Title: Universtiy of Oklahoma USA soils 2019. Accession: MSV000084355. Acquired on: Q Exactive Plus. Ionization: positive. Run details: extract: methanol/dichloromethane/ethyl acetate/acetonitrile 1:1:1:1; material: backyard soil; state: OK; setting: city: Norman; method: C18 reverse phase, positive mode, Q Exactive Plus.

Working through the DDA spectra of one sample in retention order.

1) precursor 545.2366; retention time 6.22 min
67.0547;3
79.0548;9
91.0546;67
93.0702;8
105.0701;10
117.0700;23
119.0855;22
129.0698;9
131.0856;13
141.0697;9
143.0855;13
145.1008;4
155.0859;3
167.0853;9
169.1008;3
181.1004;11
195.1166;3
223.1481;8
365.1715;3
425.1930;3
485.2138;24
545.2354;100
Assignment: C27H38NaO10+; most likely C27H38O10 as [M+Na]+. No structure assigned. Confidence 0.93.
Annotated peaks: m/z 545.2354 C27H38NaO10+ precursor; m/z 485.2138 C25H34NaO8+; m/z 425.1930 C23H30NaO6+; m/z 223.1481 C17H19+; m/z 169.1008 C13H13+; m/z 167.0853 C13H11+; m/z 155.0859 C12H11+; m/z 145.1008 C11H13+; m/z 143.0855 C11H11+; m/z 141.0697 C11H9+; m/z 131.0856 C10H11+; m/z 129.0698 C10H9+; m/z 119.0855 C9H11+; m/z 117.0700 C9H9+; m/z 105.0701 C8H9+; m/z 93.0702 C7H9+; m/z 91.0546 C7H7+; m/z 79.0548 C6H7+; m/z 67.0547 C5H7+

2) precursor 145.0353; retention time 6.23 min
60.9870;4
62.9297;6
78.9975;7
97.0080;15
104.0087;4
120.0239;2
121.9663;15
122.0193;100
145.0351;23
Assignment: Unassigned.

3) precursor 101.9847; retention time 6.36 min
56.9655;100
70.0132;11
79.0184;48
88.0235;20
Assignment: No annotation.

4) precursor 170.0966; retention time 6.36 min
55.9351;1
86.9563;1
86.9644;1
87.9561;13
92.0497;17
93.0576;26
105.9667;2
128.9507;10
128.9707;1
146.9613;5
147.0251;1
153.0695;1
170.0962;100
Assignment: The ion is C12H12N+. Class: Benzene and substituted derivatives. Confidence 1.00.
Annotated peaks: m/z 170.0962 C12H12N+ precursor; m/z 93.0576 C6H7N+•; m/z 92.0497 C6H6N+

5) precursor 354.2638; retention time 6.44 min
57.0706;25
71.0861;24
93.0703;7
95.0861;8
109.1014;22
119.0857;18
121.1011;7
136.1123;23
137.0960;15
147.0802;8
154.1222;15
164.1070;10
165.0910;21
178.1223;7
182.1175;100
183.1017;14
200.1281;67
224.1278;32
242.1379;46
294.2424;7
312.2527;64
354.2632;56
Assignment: The ion is C20H36NO4+. Confidence 1.00.
Annotated peaks: m/z 354.2632 C20H36NO4+ precursor; m/z 312.2527 C18H34NO3+; m/z 294.2424 C18H32NO2+; m/z 242.1379 C12H20NO4+; m/z 224.1278 C12H18NO3+; m/z 200.1281 C10H18NO3+; m/z 183.1017 C10H15O3+; m/z 182.1175 C10H16NO2+; m/z 178.1223 C11H16NO+; m/z 165.0910 C10H13O2+; m/z 164.1070 C10H14NO+; m/z 154.1222 C9H16NO+; m/z 147.0802 C10H11O+; m/z 137.0960 C9H13O+; m/z 136.1123 C9H14N+; m/z 121.1011 C9H13+; m/z 119.0857 C9H11+; m/z 109.1014 C8H13+; m/z 95.0861 C7H11+; m/z 93.0703 C7H9+; m/z 71.0861 C5H11+; m/z 57.0706 C4H9+

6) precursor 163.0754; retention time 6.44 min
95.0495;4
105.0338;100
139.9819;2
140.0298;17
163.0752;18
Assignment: The ion is C10H11O2+. Confidence 0.94.
Annotated peaks: m/z 163.0752 C10H11O2+ precursor; m/z 105.0338 C7H5O+
Candidates, with the chance of each: 3-hydroxypropyl benzoate, O=C(OCCCO)c1ccccc1 as [M+H-H2O]+ 5%; Benzoylacetone, CC(=O)CC(=O)c1ccccc1 as [M+H]+ 5%; Allyl benzoate, C=CCOC(=O)c1ccccc1 as [M+H]+ 4%; not listed 86%

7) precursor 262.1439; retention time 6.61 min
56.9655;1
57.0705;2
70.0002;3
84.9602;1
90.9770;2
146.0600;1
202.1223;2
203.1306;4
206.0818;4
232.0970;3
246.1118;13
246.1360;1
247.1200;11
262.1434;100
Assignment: C15H20NO3+; most likely C15H19NO3 as [M+H]+. No structure assigned. Confidence 0.95.
Annotated peaks: m/z 262.1434 C15H20NO3+ precursor; m/z 247.1200 C14H17NO3+•; m/z 246.1118 C14H16NO3+; m/z 232.0970 C13H14NO3+; m/z 206.0818 C11H12NO3+; m/z 203.1306 C13H17NO+•; m/z 202.1223 C13H16NO+; m/z 146.0600 C9H8NO+; m/z 57.0705 C4H9+

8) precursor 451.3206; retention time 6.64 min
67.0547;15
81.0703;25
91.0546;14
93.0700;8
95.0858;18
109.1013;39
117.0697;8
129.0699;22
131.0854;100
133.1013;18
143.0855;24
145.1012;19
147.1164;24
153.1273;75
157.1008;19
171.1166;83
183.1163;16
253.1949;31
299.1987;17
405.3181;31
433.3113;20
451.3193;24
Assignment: The ion is C30H43O3+. Class: Prenol lipids. Confidence 1.00.
Annotated peaks: m/z 451.3193 C30H43O3+ precursor; m/z 433.3113 C30H41O2+; m/z 253.1949 C19H25+; m/z 183.1163 C14H15+; m/z 171.1166 C13H15+; m/z 157.1008 C12H13+; m/z 153.1273 C10H17O+; m/z 147.1164 C11H15+; m/z 145.1012 C11H13+; m/z 143.0855 C11H11+; m/z 133.1013 C10H13+; m/z 131.0854 C10H11+; m/z 129.0699 C10H9+; m/z 117.0697 C9H9+; m/z 109.1013 C8H13+; m/z 95.0858 C7H11+; m/z 93.0700 C7H9+; m/z 91.0546 C7H7+; m/z 81.0703 C6H9+; m/z 67.0547 C5H7+

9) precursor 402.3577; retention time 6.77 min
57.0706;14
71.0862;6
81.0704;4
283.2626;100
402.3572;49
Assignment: The ion is C23H48NO4+. Confidence 0.99.
Annotated peaks: m/z 402.3572 C23H48NO4+ precursor; m/z 283.2626 C18H35O2+; m/z 71.0862 C5H11+; m/z 57.0706 C4H9+

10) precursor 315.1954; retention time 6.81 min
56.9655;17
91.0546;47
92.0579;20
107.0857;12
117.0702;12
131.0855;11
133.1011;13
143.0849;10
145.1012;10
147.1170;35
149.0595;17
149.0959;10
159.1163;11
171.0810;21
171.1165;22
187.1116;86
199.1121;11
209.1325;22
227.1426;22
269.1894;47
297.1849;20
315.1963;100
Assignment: The ion is C20H27O3+. Class: Prenol lipids. Confidence 1.00.
Annotated peaks: m/z 315.1963 C20H27O3+ precursor; m/z 297.1849 C20H25O2+; m/z 269.1894 C19H25O+; m/z 227.1426 C16H19O+; m/z 209.1325 C16H17+; m/z 199.1121 C14H15O+; m/z 187.1116 C13H15O+; m/z 171.1165 C13H15+; m/z 171.0810 C12H11O+; m/z 159.1163 C12H15+; m/z 149.0959 C10H13O+; m/z 149.0595 C9H9O2+; m/z 147.1170 C11H15+; m/z 145.1012 C11H13+; m/z 143.0849 C11H11+; m/z 133.1011 C10H13+; m/z 131.0855 C10H11+; m/z 117.0702 C9H9+; m/z 107.0857 C8H11+; m/z 91.0546 C7H7+

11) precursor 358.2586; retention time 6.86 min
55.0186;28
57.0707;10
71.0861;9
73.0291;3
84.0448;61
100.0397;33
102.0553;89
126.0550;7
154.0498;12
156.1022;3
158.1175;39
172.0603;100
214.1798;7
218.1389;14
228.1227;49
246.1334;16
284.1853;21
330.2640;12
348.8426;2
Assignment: C19H36NO5+; most likely C19H35NO5 as [M+H]+. No structure assigned. Class: Carboxylic acids and derivatives. Confidence 0.92.
Annotated peaks: m/z 330.2640 C18H36NO4+; m/z 284.1853 C15H26NO4+; m/z 246.1334 C11H20NO5+; m/z 228.1227 C11H18NO4+; m/z 218.1389 C10H20NO4+; m/z 214.1798 C12H24NO2+; m/z 172.0603 C7H10NO4+; m/z 158.1175 C8H16NO2+; m/z 154.0498 C7H8NO3+; m/z 126.0550 C6H8NO2+; m/z 102.0553 C4H8NO2+; m/z 100.0397 C4H6NO2+; m/z 84.0448 C4H6NO+; m/z 71.0861 C5H11+; m/z 57.0707 C4H9+; m/z 55.0186 C3H3O+

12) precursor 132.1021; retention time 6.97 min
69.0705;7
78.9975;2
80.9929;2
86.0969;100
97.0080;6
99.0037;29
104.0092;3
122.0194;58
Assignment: C6H14NO2+; most likely C6H13NO2 as [M+H]+. No structure assigned. Class: Carboxylic acids and derivatives. Confidence 0.98.
Annotated peaks: m/z 86.0969 C5H12N+; m/z 69.0705 C5H9+
Candidates for C6H13NO2 [M+H]+, with the chance of each: Leucine, CC(C)CC(N)C(=O)O 30%; Isoleucine, CCC(C)C(N)C(=O)O 13%; Norleucine, CCCCC(N)C(=O)O 3%; not listed 54%

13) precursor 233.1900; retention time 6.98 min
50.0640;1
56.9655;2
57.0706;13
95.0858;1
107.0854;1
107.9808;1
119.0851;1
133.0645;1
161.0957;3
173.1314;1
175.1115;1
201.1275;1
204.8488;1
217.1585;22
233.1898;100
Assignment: The ion is C16H25O+. Confidence 0.99.
Annotated peaks: m/z 233.1898 C16H25O+ precursor; m/z 217.1585 C15H21O+; m/z 161.0957 C11H13O+; m/z 133.0645 C9H9O+; m/z 119.0851 C9H11+; m/z 95.0858 C7H11+; m/z 57.0706 C4H9+

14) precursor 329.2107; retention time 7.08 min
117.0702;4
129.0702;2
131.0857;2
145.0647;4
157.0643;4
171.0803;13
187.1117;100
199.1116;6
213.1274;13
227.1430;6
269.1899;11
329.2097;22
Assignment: The ion is C21H29O3+. Class: Prenol lipids. Confidence 1.00.
Annotated peaks: m/z 329.2097 C21H29O3+ precursor; m/z 269.1899 C19H25O+; m/z 227.1430 C16H19O+; m/z 213.1274 C15H17O+; m/z 199.1116 C14H15O+; m/z 187.1117 C13H15O+; m/z 171.0803 C12H11O+; m/z 157.0643 C11H9O+; m/z 145.0647 C10H9O+

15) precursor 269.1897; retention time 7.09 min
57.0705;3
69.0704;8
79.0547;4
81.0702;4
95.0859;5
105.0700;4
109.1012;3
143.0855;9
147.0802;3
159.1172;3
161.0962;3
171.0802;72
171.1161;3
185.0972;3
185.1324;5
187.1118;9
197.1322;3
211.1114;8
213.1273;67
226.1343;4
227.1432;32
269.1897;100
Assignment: The ion is C19H25O+. Confidence 1.00.
Annotated peaks: m/z 269.1897 C19H25O+ precursor; m/z 227.1432 C16H19O+; m/z 213.1273 C15H17O+; m/z 211.1114 C15H15O+; m/z 187.1118 C13H15O+; m/z 185.1324 C14H17+; m/z 171.0802 C12H11O+; m/z 159.1172 C12H15+; m/z 147.0802 C10H11O+; m/z 143.0855 C11H11+; m/z 109.1012 C8H13+; m/z 105.0700 C8H9+; m/z 95.0859 C7H11+; m/z 81.0702 C6H9+; m/z 79.0547 C6H7+; m/z 69.0704 C5H9+

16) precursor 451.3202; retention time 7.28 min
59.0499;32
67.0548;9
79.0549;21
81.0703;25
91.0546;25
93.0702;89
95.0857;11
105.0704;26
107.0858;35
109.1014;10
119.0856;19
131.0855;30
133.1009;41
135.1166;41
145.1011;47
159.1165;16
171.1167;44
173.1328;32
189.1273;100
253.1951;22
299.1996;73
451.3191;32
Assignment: The ion is C30H43O3+. Confidence 0.99.
Annotated peaks: m/z 451.3191 C30H43O3+ precursor; m/z 253.1951 C19H25+; m/z 189.1273 C13H17O+; m/z 173.1328 C13H17+; m/z 171.1167 C13H15+; m/z 159.1165 C12H15+; m/z 145.1011 C11H13+; m/z 135.1166 C10H15+; m/z 133.1009 C10H13+; m/z 131.0855 C10H11+; m/z 119.0856 C9H11+; m/z 109.1014 C8H13+; m/z 107.0858 C8H11+; m/z 105.0704 C8H9+; m/z 95.0857 C7H11+; m/z 93.0702 C7H9+; m/z 91.0546 C7H7+; m/z 81.0703 C6H9+; m/z 79.0549 C6H7+; m/z 67.0548 C5H7+; m/z 59.0499 C3H7O+

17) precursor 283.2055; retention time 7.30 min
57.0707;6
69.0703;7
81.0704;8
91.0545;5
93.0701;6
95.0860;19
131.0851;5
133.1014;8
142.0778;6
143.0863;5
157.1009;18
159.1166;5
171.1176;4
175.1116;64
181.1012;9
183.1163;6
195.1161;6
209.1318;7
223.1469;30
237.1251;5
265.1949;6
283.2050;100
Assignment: The ion is C20H27O+. Confidence 1.00.
Annotated peaks: m/z 283.2050 C20H27O+ precursor; m/z 265.1949 C20H25+; m/z 183.1163 C14H15+; m/z 181.1012 C14H13+; m/z 175.1116 C12H15O+; m/z 171.1176 C13H15+; m/z 159.1166 C12H15+; m/z 157.1009 C12H13+; m/z 143.0863 C11H11+; m/z 142.0778 C11H10+•; m/z 133.1014 C10H13+; m/z 131.0851 C10H11+; m/z 95.0860 C7H11+; m/z 93.0701 C7H9+; m/z 91.0545 C7H7+; m/z 81.0704 C6H9+; m/z 69.0703 C5H9+; m/z 57.0707 C4H9+
Candidates for C20H28O2 [M+H-H2O]+, with the chance of each: dehydroabietic acid, CC(C)c1ccc2c(c1)CCC1C(C)(C(=O)O)CCCC21C 46%; CC(C)c1ccc2c(c1)C(O)CC1C(C)(C=O)CCCC21C 7%; CC(C)c1ccc2c(c1)CCC1C2(C)CCC(O)C1(C)C=O 4%; not listed 43%

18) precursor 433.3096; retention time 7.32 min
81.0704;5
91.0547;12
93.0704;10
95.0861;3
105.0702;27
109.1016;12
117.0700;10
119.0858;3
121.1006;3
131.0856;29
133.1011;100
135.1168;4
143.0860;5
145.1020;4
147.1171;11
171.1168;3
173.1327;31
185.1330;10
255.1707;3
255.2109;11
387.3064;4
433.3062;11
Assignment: The ion is C30H41O2+. Confidence 1.00.
Annotated peaks: m/z 433.3062 C30H41O2+ precursor; m/z 387.3064 C29H39+; m/z 255.2109 C19H27+; m/z 185.1330 C14H17+; m/z 173.1327 C13H17+; m/z 147.1171 C11H15+; m/z 145.1020 C11H13+; m/z 143.0860 C11H11+; m/z 133.1011 C10H13+; m/z 131.0856 C10H11+; m/z 117.0700 C9H9+; m/z 109.1016 C8H13+; m/z 105.0702 C8H9+; m/z 93.0704 C7H9+; m/z 91.0547 C7H7+; m/z 81.0704 C6H9+

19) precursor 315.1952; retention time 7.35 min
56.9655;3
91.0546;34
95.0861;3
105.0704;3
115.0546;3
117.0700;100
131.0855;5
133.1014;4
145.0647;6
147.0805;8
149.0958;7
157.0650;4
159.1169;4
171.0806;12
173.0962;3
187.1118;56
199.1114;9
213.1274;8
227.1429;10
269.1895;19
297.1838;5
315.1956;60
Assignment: Tentative composition C20H27O3+. Confidence 0.80.
Annotated peaks: m/z 315.1956 C20H27O3+ precursor; m/z 269.1895 C19H25O+; m/z 227.1429 C16H19O+; m/z 213.1274 C15H17O+; m/z 199.1114 C14H15O+; m/z 187.1118 C13H15O+; m/z 171.0806 C12H11O+; m/z 149.0958 C10H13O+; m/z 147.0805 C10H11O+; m/z 145.0647 C10H9O+; m/z 131.0855 C10H11+; m/z 117.0700 C9H9+; m/z 91.0546 C7H7+

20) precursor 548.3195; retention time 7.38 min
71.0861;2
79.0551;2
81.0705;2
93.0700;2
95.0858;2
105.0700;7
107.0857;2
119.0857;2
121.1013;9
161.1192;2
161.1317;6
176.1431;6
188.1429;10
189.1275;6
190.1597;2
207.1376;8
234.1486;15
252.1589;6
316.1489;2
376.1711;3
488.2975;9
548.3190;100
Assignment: C28H47NNaO8+; most likely C28H47NO8 as [M+Na]+. No structure assigned. Class: Carboxylic acids and derivatives. Confidence 0.92.
Annotated peaks: m/z 548.3190 C28H47NNaO8+ precursor; m/z 488.2975 C26H43NNaO6+; m/z 252.1589 C14H22NO3+; m/z 234.1486 C14H20NO2+; m/z 207.1376 C13H19O2+; m/z 190.1597 C13H20N+; m/z 189.1275 C13H17O+; m/z 188.1429 C13H18N+; m/z 176.1431 C12H18N+; m/z 161.1192 C11H15N+•; m/z 121.1013 C9H13+; m/z 119.0857 C9H11+; m/z 107.0857 C8H11+; m/z 105.0700 C8H9+; m/z 95.0858 C7H11+; m/z 93.0700 C7H9+; m/z 81.0705 C6H9+; m/z 79.0551 C6H7+; m/z 71.0861 C5H11+

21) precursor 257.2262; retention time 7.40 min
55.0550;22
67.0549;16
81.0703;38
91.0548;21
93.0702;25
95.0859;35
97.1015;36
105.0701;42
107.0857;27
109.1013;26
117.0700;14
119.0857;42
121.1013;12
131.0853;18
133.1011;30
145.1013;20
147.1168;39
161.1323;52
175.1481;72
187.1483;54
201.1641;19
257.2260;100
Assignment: The ion is C19H29+. Confidence 0.99.
Annotated peaks: m/z 257.2260 C19H29+ precursor; m/z 201.1641 C15H21+; m/z 187.1483 C14H19+; m/z 175.1481 C13H19+; m/z 161.1323 C12H17+; m/z 147.1168 C11H15+; m/z 145.1013 C11H13+; m/z 133.1011 C10H13+; m/z 131.0853 C10H11+; m/z 121.1013 C9H13+; m/z 119.0857 C9H11+; m/z 117.0700 C9H9+; m/z 109.1013 C8H13+; m/z 107.0857 C8H11+; m/z 105.0701 C8H9+; m/z 97.1015 C7H13+; m/z 95.0859 C7H11+; m/z 93.0702 C7H9+; m/z 91.0548 C7H7+; m/z 81.0703 C6H9+; m/z 67.0549 C5H7+; m/z 55.0550 C4H7+

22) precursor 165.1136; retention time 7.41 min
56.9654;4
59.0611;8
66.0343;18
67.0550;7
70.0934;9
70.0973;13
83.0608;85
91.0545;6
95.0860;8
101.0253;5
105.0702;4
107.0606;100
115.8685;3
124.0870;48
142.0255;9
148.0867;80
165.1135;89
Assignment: The ion is C8H13N4+. Confidence 1.00.
Annotated peaks: m/z 165.1135 C8H13N4+ precursor; m/z 148.0867 C8H10N3+; m/z 124.0870 C6H10N3+; m/z 107.0606 C6H7N2+; m/z 83.0608 C4H7N2+; m/z 67.0550 C5H7+; m/z 66.0343 C4H4N+; m/z 59.0611 C2H7N2+

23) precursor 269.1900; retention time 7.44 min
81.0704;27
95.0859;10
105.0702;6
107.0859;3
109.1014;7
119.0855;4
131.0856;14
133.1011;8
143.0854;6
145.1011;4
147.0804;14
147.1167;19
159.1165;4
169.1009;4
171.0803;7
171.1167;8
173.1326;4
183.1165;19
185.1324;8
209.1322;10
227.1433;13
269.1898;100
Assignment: The ion is C19H25O+. Confidence 1.00.
Annotated peaks: m/z 269.1898 C19H25O+ precursor; m/z 227.1433 C16H19O+; m/z 209.1322 C16H17+; m/z 185.1324 C14H17+; m/z 183.1165 C14H15+; m/z 173.1326 C13H17+; m/z 171.1167 C13H15+; m/z 171.0803 C12H11O+; m/z 169.1009 C13H13+; m/z 159.1165 C12H15+; m/z 147.1167 C11H15+; m/z 147.0804 C10H11O+; m/z 145.1011 C11H13+; m/z 143.0854 C11H11+; m/z 133.1011 C10H13+; m/z 131.0856 C10H11+; m/z 119.0855 C9H11+; m/z 109.1014 C8H13+; m/z 107.0859 C8H11+; m/z 105.0702 C8H9+; m/z 95.0859 C7H11+; m/z 81.0704 C6H9+

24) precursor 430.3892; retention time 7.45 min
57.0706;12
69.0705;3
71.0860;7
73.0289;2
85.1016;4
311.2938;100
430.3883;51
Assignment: The ion is C25H52NO4+. Class: Fatty Acyls. Confidence 0.93.
Annotated peaks: m/z 430.3883 C25H52NO4+ precursor; m/z 311.2938 C20H39O2+; m/z 71.0860 C5H11+; m/z 57.0706 C4H9+

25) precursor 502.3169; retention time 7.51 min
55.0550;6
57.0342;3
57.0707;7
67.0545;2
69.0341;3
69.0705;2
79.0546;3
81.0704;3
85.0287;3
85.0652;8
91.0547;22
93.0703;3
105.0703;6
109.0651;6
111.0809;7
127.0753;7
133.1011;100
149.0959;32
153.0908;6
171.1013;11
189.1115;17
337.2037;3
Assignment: C29H40O6, [M+NH4]+: C(CC)c1ccc(C2OC(CCC)C3OC(c4ccc(CCC)cc4)OC(C(O)CO)C3O2)cc1 or an isomer (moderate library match).
Annotated peaks: m/z 189.1115 C9H17O4+; m/z 171.1013 C9H15O3+; m/z 153.0908 C9H13O2+; m/z 149.0959 C10H13O+; m/z 133.1011 C10H13+; m/z 109.0651 C7H9O+; m/z 105.0703 C8H9+; m/z 91.0547 C7H7+; m/z 85.0652 C5H9O+; m/z 79.0546 C6H7+
